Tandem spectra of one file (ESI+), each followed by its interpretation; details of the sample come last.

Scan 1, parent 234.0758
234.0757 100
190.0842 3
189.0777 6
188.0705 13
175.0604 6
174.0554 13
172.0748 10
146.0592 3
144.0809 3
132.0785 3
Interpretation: Likely formula C12H11NO4 ([M+H]+, ion C12H12NO4+). Confidence 0.94. Eluted at 1.4 min.
Peak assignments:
- 144.0809 C10H10N+ (loss of C2H2O4)
- 146.0592 C9H8NO+ (loss of C3H4O3)
- 172.0748 C11H10NO+ (loss of CH2O3)
- 174.0554 C10H8NO2+ (loss of C2H4O2)
- 188.0705 C11H10NO2+ (loss of CH2O2)
- 190.0842 C11H12NO2+ (loss of CO2)
- 234.0757 precursor

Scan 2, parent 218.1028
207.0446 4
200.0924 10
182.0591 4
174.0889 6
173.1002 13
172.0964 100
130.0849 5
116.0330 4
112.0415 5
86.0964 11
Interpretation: Ion formula probably C9H16NO5+. Confidence 0.80. Eluted at 1.9 min.
Peak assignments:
- 86.0964 C5H12N+ (loss of C4H4O5)
- 130.0849 C6H12NO2+ (loss of C3H4O3)
- 172.0964 C8H14NO3+ (loss of CH2O2)
- 200.0924 C9H14NO4+ (loss of H2O)
Chance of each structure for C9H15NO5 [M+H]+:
- 2-[(2-carboxyacetyl)amino]-4-methylpentanoic acid, CC(C)CC(NC(=O)CC(=O)O)C(=O)O (in silico): 0.11
- not listed: 0.89

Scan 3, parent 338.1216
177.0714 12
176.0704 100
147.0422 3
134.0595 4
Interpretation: Likely formula C16H19NO7 ([M+H]+, ion C16H20NO7+). Confidence 0.97. Eluted at 1.9 min.
Peak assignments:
- 134.0595 C8H8NO+
- 176.0704 C10H10NO2+ (loss of C6H10O5)
Chance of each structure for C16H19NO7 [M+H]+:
- Cn1c(=O)cc(OC2OC(CO)C(O)C(O)C2O)c2ccccc21 (in silico): 0.14
- not listed: 0.86

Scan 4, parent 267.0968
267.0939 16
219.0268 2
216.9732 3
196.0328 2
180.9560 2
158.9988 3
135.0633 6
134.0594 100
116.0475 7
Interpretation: Likely formula C12H14N2O5 ([M+H]+, ion C12H15N2O5+). Confidence 0.95. Eluted at 1.9 min.
Peak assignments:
- 116.0475 C8H6N+ (loss of C4H9NO5)
- 134.0594 C8H8NO+ (loss of C4H7NO4)
- 267.0939 precursor
Chance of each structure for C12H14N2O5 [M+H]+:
- CNc1ccccc1C(=O)NC(CC(=O)O)C(=O)O (in silico): 0.23
- not listed: 0.77

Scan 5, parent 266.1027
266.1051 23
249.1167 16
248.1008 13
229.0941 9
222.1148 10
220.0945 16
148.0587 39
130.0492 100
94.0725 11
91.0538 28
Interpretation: Likely formula C13H15NO5 ([M+H]+, ion C13H16NO5+). Likely class: Carboxylic acids and derivatives. Confidence 0.91. Eluted at 2.0 min.
Peak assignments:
- 91.0538 C7H7+ (loss of C6H9NO5)
- 130.0492 C5H8NO3+ (loss of C8H8O2)
- 148.0587 C5H10NO4+ (loss of C8H6O)
- 220.0945 C12H14NO3+ (loss of CH2O2)
Chance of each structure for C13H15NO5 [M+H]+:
- N-Phenylacetylglutamic acid, O=C(O)CCC(NC(=O)Cc1ccccc1)C(=O)O: 0.19
- not listed: 0.81

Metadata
Organism or sample type: Citrus sinensis
Mass spectrometer: maXis 4G
Study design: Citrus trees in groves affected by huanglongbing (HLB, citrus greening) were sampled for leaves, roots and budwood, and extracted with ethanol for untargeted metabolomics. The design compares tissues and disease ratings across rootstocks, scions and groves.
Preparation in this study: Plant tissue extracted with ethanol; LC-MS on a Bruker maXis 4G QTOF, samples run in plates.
This injection: health: Sick; genotype: rootstock: Swingle; material: Roots; strain: Valencia; hlb disease rating: 5
Study: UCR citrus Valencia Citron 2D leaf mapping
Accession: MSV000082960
